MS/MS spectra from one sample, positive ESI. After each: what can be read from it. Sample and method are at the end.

{"id": "F1", "precursorMz": 828.6891, "chargeState": "1+", "masses": [648.6247,810.6769,630.6141,618.6158,632.6328,828.6886,264.2691,666.6383,384.3842,812.5462,252.2697,282.2803,812.7684,812.9814,811.8799,812.3033,808.0847], "heights": [100,100,64,26,23,21,21,16,11,10,9,8,8,7,6,6,5], "assignment": ["C46H80O+•","","C46H78+•","C41H80NO2+","C42H82NO2+","C48H94NO9+ (precursor)","C18H34N+","C42H84NO4+","C24H50NO2+","","C17H34N+","C18H36NO+","","","","",""]}
Annotation: The ion is C48H94NO9+. Likely class: Sphingolipids. Confidence 1.00. tR 8.3 min.

{"id": "F2", "precursorMz": 794.6466, "chargeState": "1+", "masses": [264.2692,614.6223,632.6333,616.6379,282.2800,602.6224,252.2691,792.1362,368.3896,521.3830,444.3314], "heights": [100,96,53,30,16,15,15,11,9,6,6], "assignment": ["C18H34N+","C42H80NO+","C42H82NO2+","C42H82NO+","C18H36NO+","C41H80NO+","C17H34N+","","C24H50NO+","C31H53O6+","C24H46NO6+"]}
Annotation: hexosylceramide; HexCer 18:1;O2/23:2; C47H87NO8; [M+H]+. tR 8.4 min.

{"id": "F3", "precursorMz": 830.6657, "chargeState": "1+", "masses": [668.6506,830.6762,650.6406,184.0744,795.6870,813.6964,632.6308,812.6874,689.6322,633.6340], "heights": [100,63,55,12,11,9,8,7,5,4], "assignment": ["","","","C5H15NO4P+","","","","","",""]}
Annotation: The ion is C47H93NO8P+. Confidence 0.94. tR 8.5 min.

{"id": "F4", "precursorMz": 808.6207, "chargeState": "1+", "masses": [808.6165,417.3350,392.2916,667.5978,540.3436,790.6323,389.3046], "heights": [100,45,18,16,3,3,2], "assignment": ["C47H87NO7P+ (precursor)","C27H45O3+","C20H43NO4P+","","","",""]}
Annotation: C47H86NO7P, [M+H]+: PE O-42:5 or an isomer (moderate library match). Only the total of carbons and double bonds is known. tR 8.2 min.

{"id": "F5", "precursorMz": 666.6364, "chargeState": "1+", "masses": [648.6286,630.6175,264.2698,666.6309,618.6163,252.2707,282.2798,631.5573,649.5620], "heights": [100,38,37,18,14,10,6,5,4], "assignment": ["C42H82NO3+ loss of H2O","C42H80NO2+ loss of 2 H2O","C18H34N+","","C41H80NO2+ loss of CH4O2","C17H34N+","C18H36NO+","",""]}
Annotation: The ion is C42H84NO4+. Confidence 1.00. Co-elutes with F1, which gives this ion as a fragment: possibly formed in the source. tR 8.3 min.

{"id": "F6", "precursorMz": 566.5467, "chargeState": "1+", "masses": [566.5491,282.2799,310.3102,300.2906,328.3224,264.2695,394.4007,309.3233,548.5291,62.0614], "heights": [100,73,57,37,30,6,4,4,4,3], "assignment": ["C36H72NO3+ (precursor)","C18H36NO+","C20H40NO+","C18H38NO2+","C20H42NO2+","C18H34N+","","","","C2H8NO+"]}
Annotation: Ion C36H72NO3+, likely [M+H]+ of C36H71NO3; structure open. Confidence 0.99. tR 8.1 min.
Candidates for C36H71NO3 [M+H]+, with the chance of each: N-hexadecanoyl-N-(2-hydroxyethyl)octadecanamide, CCCCCCCCCCCCCCCCCC(=O)N(CCO)C(=O)CCCCCCCCCCCCCCC: 0.06; CCCCCCCCCCCCCCCCCC(=O)NCCOC(=O)CCCCCCCCCCCCCCC (in silico): 0.03; CCCCCCCCCCCCCCCCCC(=O)OCCNC(=O)CCCCCCCCCCCCCCC (in silico): 0.03; none of these: 0.88

{"id": "F7", "precursorMz": 662.6456, "chargeState": "1+", "masses": [662.6369,644.6307,264.2684,341.3032,632.6315,278.2840,252.2695,282.2795,632.6519,645.5461,266.2845,287.2392,361.2730,398.3964,296.2963,627.5296,660.5114,265.2495], "heights": [100,16,15,5,4,3,3,2,2,1,1,1,1,1,1,1,1,1], "assignment": ["","C43H82NO2+ loss of H2O","C18H34N+","","C42H82NO2+ loss of CH2O","C19H36N+","C17H34N+","C18H36NO+","","","C18H36N+","C20H31O+","","","C19H38NO+","","",""]}
Annotation: Fragments are those of a ceramide. Mass fits Cer 18:1;O2/25:1, C43H83NO3, as [M+H]+. Double-bond positions are not determined. tR 8.5 min.

{"id": "F8", "precursorMz": 845.7144, "chargeState": "1+", "masses": [810.6782,648.6274,630.6168,828.6879,264.2701,618.6187,666.6401,632.6340], "heights": [100,45,29,24,10,9,8,7], "assignment": ["C48H92NO8+ loss of H2O + NH3","C42H82NO3+","","","C18H34N+","C41H80NO2+","C42H84NO4+","C42H82NO2+"]}
Annotation: Ion C48H97N2O9+, likely [M+NH4]+ of C48H93NO9; structure open. Confidence 0.97. tR 8.3 min.

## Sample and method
Organism: Mus musculus
Study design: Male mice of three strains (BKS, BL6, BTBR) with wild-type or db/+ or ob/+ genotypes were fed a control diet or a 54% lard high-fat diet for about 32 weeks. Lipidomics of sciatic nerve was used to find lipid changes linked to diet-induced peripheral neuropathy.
Sample metadata: genotype: wild type; method: QTOF positive mode; time: 36 weeks of age; treatment: high-fat diet (54% kcal lard); material: sciatic nerve; strain: BL6 (C57BL/6J)
Title: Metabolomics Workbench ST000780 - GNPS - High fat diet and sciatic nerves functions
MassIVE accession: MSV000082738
